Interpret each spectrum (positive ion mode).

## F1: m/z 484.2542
[104.1074,999]|[107.0858,110] C8H11+
[132.1021,221]|[241.1228,107] C16H17O2+
[283.1332,108]|[297.1485,135]
[301.1437,118]|[357.1702,164] C21H25O5+
[375.1388,115]|[375.1840,120]
[389.1988,119]|[403.1781,123]
[417.1931,142] C23H29O7+ loss of CH9NO2|[435.2119,178]
Identity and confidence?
The ion is C24H38NO9+. It comes off at 9.3 min.

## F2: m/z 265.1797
[107.0858,73] C8H11+|[119.0856,71] C9H11+
[131.0856,90] C10H11+|[135.0805,129]
[145.1012,337] C11H13+|[149.0961,77] C10H13O+
[159.1168,291] C12H15+|[173.0961,70]
[173.1325,80] C13H17+ loss of C3H8O3|[191.1066,213] C12H15O2+ loss of C4H10O
[201.1637,253] C15H21+ loss of CH2O2 + H2O|[205.1223,185] C13H17O2+ loss of C3H8O
[247.1691,999] C16H23O2+ loss of H2O|[265.1808,96] precursor
What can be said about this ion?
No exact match. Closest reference: parthenolide, C=C1C(=O)OC2C1CCC(C)=CCCC1(C)OC21 ([M+H]+ 249.1485), shifted by +16.0313 (+CH4). Likely C16H24O3, observed as [M+H]+. The scaffold is a hypothesis. It comes off at 9.5 min.

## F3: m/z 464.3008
[107.0858,215] C8H11+|[109.1015,569] C8H13+
[119.0858,231] C9H11+|[121.1014,248] C9H13+
[135.1169,259] C10H15+|[143.0704,310] C7H11O3+
[145.1013,203] C11H13+|[244.1462,999] C16H20O2+•
[284.2951,214] C18H38NO+|[302.3056,217]
[337.1520,215] C17H23NO6+•|[365.1501,443]
[369.1769,339]|[397.1703,231]
Which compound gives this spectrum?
The ion is C26H42NO6+. It comes off at 9.5 min.

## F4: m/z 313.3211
[130.1591,19]|[142.1590,499] C9H20N+
[172.1695,627] C10H22NO+|[184.1695,21]
[185.0961,29]|[253.0970,50]
[281.0918,54]|[313.3211,999] precursor
What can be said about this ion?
C19H41N2O+; most likely C19H40N2O as [M+H]+. No structure assigned. It comes off at 9.5 min.

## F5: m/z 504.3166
[79.0549,370] C6H7+|[81.0705,482] C6H9+
[93.0704,545] C7H9+|[95.0860,404] C7H11+
[107.0859,455] C8H11+|[121.1014,454] C9H13+
[131.0857,369] C10H11+|[133.1013,375] C10H13+
[135.1169,775] C10H15+|[145.1012,343] C11H13+
[149.1324,508] C11H17+|[159.1169,428] C12H15+
[215.1794,999] C16H23+|[233.1899,769] C16H25O+
What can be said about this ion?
The ion is C25H46NO9+. It comes off at 9.5 min.

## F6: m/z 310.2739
[81.0705,999] C6H9+|[86.0606,495]
[95.0860,522] C7H11+|[107.0859,356] C8H11+
[109.1015,293] C8H13+|[119.0859,302] C9H11+
[133.1012,254] C10H13+|[201.0909,255]
[215.1431,264]|[233.1178,350]
[233.1532,412]|[261.1486,499]
[292.2630,531]|[293.1745,262]
Which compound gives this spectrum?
The ion is C19H36NO2+. It comes off at 9.6 min.

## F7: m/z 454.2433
[107.0859,417] C8H11+|[126.1279,965]
[267.1382,563]|[285.1485,506]
[299.1641,534]|[313.1432,638]
[313.2637,903]|[327.1590,722] C20H23O4+
[345.1696,897] C20H25O5+|[359.1855,634] C21H27O5+ loss of C2H9NO3
[373.1640,680]|[377.1975,451] C21H29O6+ loss of C2H7NO2
[387.1776,644]|[405.1914,999] C22H29O7+ loss of CH7NO
Identity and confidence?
The ion is C23H36NO8+. It comes off at 9.7 min.

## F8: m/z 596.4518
[81.0704,226] C6H9+|[93.0703,180] C7H9+
[95.0859,246] C7H11+|[107.0859,170] C8H11+
[109.1014,136] C8H13+|[119.0856,139] C9H11+
[121.1013,210] C9H13+|[135.1168,180] C10H15+
[156.1019,193] C8H14NO2+|[243.2106,153] C18H27+
[261.2212,385] C18H29O+|[560.4315,250] C34H58NO5+ loss of 2 H2O
[578.4418,347] C34H60NO6+ loss of H2O|[596.4520,999] precursor
Identity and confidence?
Best formula C34H61NO7 as [M+H]+; not identified further. It comes off at 9.8 min.

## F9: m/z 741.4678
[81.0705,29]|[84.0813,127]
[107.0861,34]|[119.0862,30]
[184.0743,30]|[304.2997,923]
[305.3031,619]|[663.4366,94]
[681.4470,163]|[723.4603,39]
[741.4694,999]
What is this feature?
Unknown. It comes off at 9.8 min.

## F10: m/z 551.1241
[79.0548,801]|[81.0704,572] C6H9+
[89.0425,906] C4H9S+|[91.0547,989]
[93.0704,999]|[105.0702,851] C8H9+
[107.0858,478] C8H11+|[117.0701,836] C9H9+
[119.0857,758] C9H11+|[129.0698,638] C10H9+
[131.0857,902] C10H11+|[133.1013,492] C10H13+
[143.0855,550] C11H11+|[145.1011,523] C11H13+
Annotation?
Precursor ion composition C24H20FN8O5S+; no structure assigned. It comes off at 9.8 min.

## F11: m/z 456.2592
[86.0970,106]|[104.1074,999]
[105.1106,393]|[106.1118,73]
[184.0731,92]|[269.1535,64]
[297.1481,70]|[315.1586,78]
[329.1744,88]|[347.1851,73]
[357.1693,78]|[375.1797,102]
[389.1970,68] C22H29O6+ loss of CH9NO2|[407.2108,176]
What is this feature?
The ion is C23H38NO8+. It comes off at 9.8 min.

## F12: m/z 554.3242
[86.0970,239] C5H12N+|[93.0704,32]
[104.1074,874] C5H14NO+|[107.0859,33]
[119.0858,33]|[124.9999,104] C2H6O4P+
[184.0733,999] C5H15NO4P+|[536.3154,74] C29H47NO6P+ loss of H2O
[554.3243,125] precursor
Which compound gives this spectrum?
Lipid: LPC 21:6 (C29H48NO7P, [M+H]+). Double-bond position and branching are not determined. It comes off at 9.9 min.

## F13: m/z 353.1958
[107.0859,315] C8H11+|[119.0858,433] C9H11+
[121.1014,299] C9H13+|[133.1012,355] C10H13+
[145.1012,345] C11H13+|[173.1326,302] C13H17+
[219.1376,509] C14H19O2+|[233.0806,879]
[233.1533,307] C15H21O2+|[243.1378,384] C16H19O2+
[261.1487,567] C16H21O3+ loss of C3H8O3|[265.1064,587]
[289.1435,300] C17H21O4+ loss of C2H8O2|[321.1699,999] C18H25O5+ loss of CH4O
Annotation?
C19H29O6+; most likely C19H28O6 as [M+H]+. No structure assigned. It comes off at 9.9 min.

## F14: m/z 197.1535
[81.0705,99] C6H9+|[95.0861,207] C7H11+
[107.0858,72] C8H11+ loss of C4H10O2|[109.1012,91] C8H13+ loss of C4H8O2
[119.0860,68] C9H11+ loss of C3H10O2|[123.0805,112] C8H11O+ loss of C4H10O
[137.0594,100]|[137.0963,86] C9H13O+ loss of C3H8O
[141.0910,999] C8H13O2+ loss of C4H8|[153.1384,74]
[155.0852,74]|[169.1015,68]
[179.1071,72]|[197.1540,738] precursor
Identity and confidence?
The ion is C12H21O2+. It comes off at 9.9 min.

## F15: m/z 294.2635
[85.1017,197] C6H13+|[89.0602,999]
[107.0705,63] C4H11O3+|[119.0856,106] C9H11+
[133.0860,285]|[145.1012,35]
[151.0965,831] C6H15O4+|[202.1308,38]
[210.1201,54]|[217.1227,71]
[234.1558,41]|[238.1162,105]
[245.1544,49]|[277.2376,256] C15H33O4+ loss of NH3
What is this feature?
C15H36NO4+; most likely C15H32O4 as [M+NH4]+. No structure assigned. Class: Organooxygen compounds. It comes off at 10.0 min.
Structure candidates for C15H32O4 [M+NH4]+, most likely first: 2-[2-(2-nonoxyethoxy)ethoxy]ethanol, CCCCCCCCCOCCOCCOCCO: 45% | 2-[2-[2-(7-methyloctoxy)ethoxy]ethoxy]ethanol, CC(C)CCCCCCOCCOCCOCCO: 4% | other: 51%

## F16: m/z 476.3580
[86.0970,20]|[95.0860,25] C7H11+
[104.1074,609] C5H14NO+|[132.1020,114] C6H14NO2+
[192.1230,63] C8H18NO4+|[285.2423,33] C17H33O3+
[313.2368,20]|[476.3582,999] precursor
What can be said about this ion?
Ion formula probably C25H50NO7+. It comes off at 10.1 min.

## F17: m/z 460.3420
[95.0860,35]|[105.0702,54] C8H9+
[112.1124,999] C7H14N+|[144.1019,54] C7H14NO2+
[236.1492,335]|[253.0213,54]
[424.3174,36]|[442.3313,265]
Which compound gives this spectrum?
The ion is C28H46NO4+. It comes off at 10.1 min.

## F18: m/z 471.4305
[81.0705,74] C6H9+|[95.0859,82] C7H11+
[107.0859,48] C8H11+|[109.1015,64] C8H13+
[114.0916,469] C6H12NO+|[121.1013,42] C9H13+
[131.1180,391] C6H15N2O+|[137.1325,47] C10H17+
[143.1178,51] C7H15N2O+|[149.1326,44] C11H17+
[199.1803,57] C11H23N2O+|[335.3058,43] C21H39N2O+
[403.3682,199] C26H47N2O+ loss of C5H8|[471.4306,999] precursor
What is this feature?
The ion is C31H55N2O+. Class: Prenol lipids. It comes off at 10.3 min.

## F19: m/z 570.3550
[79.0547,71] C6H7+|[81.0704,81] C6H9+
[86.0970,213] C5H12N+|[93.0703,86] C7H9+
[95.0861,88] C7H11+|[104.1073,876] C5H14NO+
[105.0702,72] C8H9+|[107.0858,95] C8H11+
[109.0652,71] C7H9O+|[121.1011,111] C9H13+
[124.9999,97] C2H6O4P+|[149.0962,73] C10H13O+
[184.0732,999] C5H15NO4P+|[552.3502,83]
Best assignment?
Lipid: LPC 22:5 (C30H52NO7P, [M+H]+). It comes off at 10.3 min.

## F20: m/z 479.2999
[81.0704,283] C6H9+|[83.0497,401] C5H7O+
[93.0703,240] C7H9+|[105.0702,186] C8H9+
[107.0858,252] C8H11+|[109.0651,185] C7H9O+
[109.1015,999] C8H13+|[121.1013,195] C9H13+
[123.1170,238] C9H15+|[145.1011,392] C11H13+
[151.1117,226] C10H15O+|[159.1168,240] C12H15+
[193.1586,439] C13H21O+|[205.1221,232] C13H17O2+
What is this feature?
The ion is C27H43O7+. It comes off at 10.3 min.

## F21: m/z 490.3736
[86.0969,29]|[104.1073,801] C5H14NO+
[132.1019,161] C6H14NO2+|[490.3735,999] precursor
Annotation?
The ion is C26H52NO7+. It comes off at 10.3 min.

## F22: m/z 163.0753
[91.0545,48] C7H7+ loss of C3H4O2|[93.0702,67] C7H9+ loss of C3H2O2
[95.0495,61] C6H7O+ loss of C4H4O|[105.0338,999] C7H5O+ loss of C3H6O
[105.0703,62] C8H9+ loss of C2H2O2|[107.0858,182] C8H11+ loss of C2O2
[117.0698,45] C9H9+ loss of CH2O2|[121.0652,50] C8H9O+ loss of C2H2O
[121.1013,85]|[133.1010,47]
[135.0805,96] C9H11O+ loss of CO|[135.1170,65]
[145.1013,97]|[163.0754,432] precursor
What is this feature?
The ion is C10H11O2+. It comes off at 10.5 min.

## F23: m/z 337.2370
[81.0705,437] C6H9+|[93.0703,410] C7H9+
[95.0860,513] C7H11+|[105.0702,294] C8H9+
[107.0859,438] C8H11+|[109.1014,426] C8H13+
[119.0858,327] C9H11+|[121.1014,372] C9H13+
[133.1011,368] C10H13+|[137.0596,999] C8H9O2+
[147.1167,310] C11H15+|[157.1014,331] C12H13+
[159.1169,343] C12H15+|[305.2091,819]
What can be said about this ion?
The ion is C20H33O4+. It comes off at 10.5 min.

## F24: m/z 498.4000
[85.1018,211] C6H13+|[89.0602,999] C4H9O2+
[93.0703,67] C7H9+|[95.0859,81] C7H11+
[97.1018,65] C7H13+|[105.0700,70] C8H9+
[107.0858,89] C8H11+|[109.1017,75] C8H13+
[119.0856,96] C9H11+|[133.0860,600] C6H13O3+
[177.1125,176] C8H17O4+|[243.2313,73]
[327.2000,142]|[481.3693,138]
What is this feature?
C25H56NO8+; most likely C25H52O8 as [M+NH4]+. No structure assigned. Class: Organooxygen compounds. It comes off at 10.6 min.
Structure candidates for C25H52O8 [M+NH4]+, most likely first: CCCCCCCCCCCOCCOCCOCCOCCOCCOCCOCCO: 37% | other: 63%

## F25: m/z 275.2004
[81.0704,165] C6H9+|[95.0860,158] C7H11+
[107.0859,165] C8H11+|[119.0856,231] C9H11+
[121.1013,176] C9H13+|[133.1013,188] C10H13+
[145.1010,163] C11H13+|[159.1164,202] C12H15+
[173.1327,188] C13H17+|[201.1275,177] C14H17O+ loss of C4H10O
[215.1435,226] C15H19O+ loss of C3H8O|[215.1791,305] C16H23+ loss of C2H4O2
[257.1901,224] C18H25O+ loss of H2O|[275.2007,999] precursor
Identity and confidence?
The ion is C18H27O2+. It comes off at 10.6 min.

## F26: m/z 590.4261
[85.1018,188] C6H13+|[89.0602,999]
[104.1074,277]|[109.1014,176] C8H13+
[121.0651,360] C8H9O+|[133.0860,616]
[135.0802,183] C9H11O+|[147.0802,218] C10H11O+
[149.0964,212] C10H13O+|[165.0914,198] C10H13O2+
[247.2053,170]|[291.2305,338]
[558.3993,298]|[590.4271,669] precursor
Best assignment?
The ion is C31H60NO9+. It comes off at 10.7 min.

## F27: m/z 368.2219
[81.0705,55] C6H9+|[95.0861,58] C7H11+
[107.0860,56] C8H11+|[109.1016,49] C8H13+
[119.0856,76] C9H11+|[121.1015,59] C9H13+
[133.1012,44] C10H13+|[175.1482,44] C13H19+
[280.1333,44] C18H18NO2+ loss of C5H12O|[308.2020,82] C21H26NO+ loss of C2H4O2
[319.2267,49]|[350.2115,463] C23H28NO2+ loss of H2O
[350.3417,96]|[368.2228,999] precursor
Annotation?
The ion is C23H30NO3+. It comes off at 10.7 min.

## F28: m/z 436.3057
[81.0705,389] C6H9+|[84.0813,999] C5H10N+
[95.0862,397] C7H11+|[105.0701,242] C8H9+
[107.0860,341] C8H11+|[109.1014,348] C8H13+
[121.1014,268] C9H13+|[135.1169,242] C10H15+
[184.0968,879] C9H14NO3+|[290.2837,265]
[386.2692,532] C24H36NO3+ loss of CH6O2|[387.2121,230]
[390.3005,300] C24H40NO3+ loss of CH2O2|[418.2952,995] C25H40NO4+ loss of H2O
Best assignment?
The ion is C25H42NO5+. It comes off at 10.8 min.

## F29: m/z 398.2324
[81.0705,236] C6H9+|[95.0860,216] C7H11+
[107.0857,145] C8H11+|[109.1014,123] C8H13+
[119.0857,159] C9H11+|[121.1016,175] C9H13+
[133.1012,140] C10H13+|[135.1171,139] C10H15+
[163.1483,116] C12H19+|[354.2424,305]
[362.2112,120]|[380.2231,324] C24H30NO3+ loss of H2O
[381.2419,231]|[398.2329,999] precursor
Best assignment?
The ion is C24H32NO4+. It comes off at 10.9 min.

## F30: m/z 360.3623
[91.0547,410] C7H7+|[268.2998,265] C18H38N+ loss of C7H8
[360.3624,999] precursor
Best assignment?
The ion is C25H46N+. Class: Benzene and substituted derivatives. It comes off at 10.9 min.

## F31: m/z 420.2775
[81.0705,844] C6H9+|[93.0704,194] C7H9+
[95.0860,949] C7H11+|[107.0859,224] C8H11+
[109.1015,999] C8H13+|[121.1016,278] C9H13+
[123.1170,436] C9H15+|[133.1011,194] C10H13+
[135.1169,233] C10H15+|[149.1327,218] C11H17+
[215.1796,404] C16H23+|[233.1901,473]
[265.2161,768] C17H29O2+|[371.2259,265] C20H35O4S+ loss of CH7NO
What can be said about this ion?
C21H42NO5S+; most likely C21H38O5S as [M+NH4]+. No structure assigned. It comes off at 10.9 min.

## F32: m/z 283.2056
[81.0705,60] C6H9+|[93.0706,69] C7H9+
[95.0863,99] C7H11+|[107.0860,59] C8H11+
[109.1016,59] C8H13+|[121.1016,51] C9H13+
[123.0806,259] C8H11O+|[133.1014,56] C10H13+
[145.1014,50] C11H13+|[187.1116,203] C13H15O+ loss of C7H12
[203.1432,46] C14H19O+ loss of C6H8|[213.1278,67] C15H17O+ loss of C5H10
[265.1957,58] C20H25+ loss of H2O|[283.2061,999] precursor
What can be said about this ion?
The ion is C20H27O+. It comes off at 11.0 min.

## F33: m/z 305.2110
[81.0706,280] C6H9+|[95.0860,177] C7H11+
[107.0858,137] C8H11+|[111.0443,117] C6H7O2+
[121.1014,121] C9H13+|[133.1016,121] C10H13+
[135.0805,111] C9H11O+|[137.0598,999] C8H9O2+
[147.1171,140] C11H15+|[149.1328,133] C11H17+
[157.1010,107] C12H13+|[161.1330,155] C12H17+
[245.1901,163] C17H25O+ loss of C2H4O2|[305.2107,260] precursor
What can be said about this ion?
The ion is C19H29O3+. It comes off at 11.0 min.

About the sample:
Source given for the study: environmental samples
Acquired on: Q Exactive
Material: seawater dissolved organic matter
Setting: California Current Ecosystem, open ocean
Extract: solid-phase extraction, PPL cartridge
Study: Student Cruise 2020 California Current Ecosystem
Tags: DOM, Ocean, CCE
